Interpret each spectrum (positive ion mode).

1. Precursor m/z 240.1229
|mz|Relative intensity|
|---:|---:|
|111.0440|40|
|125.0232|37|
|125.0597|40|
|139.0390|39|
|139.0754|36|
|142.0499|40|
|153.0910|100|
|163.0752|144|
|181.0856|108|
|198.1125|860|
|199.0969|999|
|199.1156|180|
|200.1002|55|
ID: Composition C12H18NO4+; not identified further. Elutes at 1.3 min.
Assigned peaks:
m/z 111.0440 C6H7O2+
m/z 153.0910 C9H13O2+
m/z 163.0752 C10H11O2+
m/z 181.0856 C10H13O3+
m/z 198.1125 C10H16NO3+
m/z 199.0969 C10H15O4+

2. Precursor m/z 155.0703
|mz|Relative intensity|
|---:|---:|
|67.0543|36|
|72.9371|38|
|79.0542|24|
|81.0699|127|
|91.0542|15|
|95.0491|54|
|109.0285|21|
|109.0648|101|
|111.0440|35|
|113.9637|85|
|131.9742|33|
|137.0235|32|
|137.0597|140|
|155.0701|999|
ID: Ion C8H11O3+, likely [M+H]+ of C8H10O3; structure open. Elutes at 1.3 min.
Assigned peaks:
m/z 67.0543 C5H7+
m/z 79.0542 C6H7+
m/z 81.0699 C6H9+
m/z 91.0542 C7H7+
m/z 95.0491 C6H7O+
m/z 109.0285 C6H5O2+
m/z 109.0648 C7H9O+
m/z 111.0440 C6H7O2+
m/z 137.0597 C8H9O2+
m/z 155.0701 C8H11O3+ precursor

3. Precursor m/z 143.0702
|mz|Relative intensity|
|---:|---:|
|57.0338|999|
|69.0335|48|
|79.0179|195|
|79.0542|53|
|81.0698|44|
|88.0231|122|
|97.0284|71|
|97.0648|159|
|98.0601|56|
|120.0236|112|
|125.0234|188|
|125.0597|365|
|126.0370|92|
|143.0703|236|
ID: Composition C7H11O3+; not identified further. Elutes at 1.3 min.
Assigned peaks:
m/z 57.0338 C3H5O+
m/z 69.0335 C4H5O+
m/z 79.0179 C5H3O+
m/z 79.0542 C6H7+
m/z 81.0698 C6H9+
m/z 97.0284 C5H5O2+
m/z 97.0648 C6H9O+
m/z 125.0597 C7H9O2+
m/z 143.0703 C7H11O3+ precursor

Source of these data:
Organism: Alternaria
Mass spectrometer: Q Exactive
Extract: ethyl acetate
Time: 3 weeks
Method: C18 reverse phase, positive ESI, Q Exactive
Material: fungal culture extract
Project: Chemical and Genetic Fungal Diversity
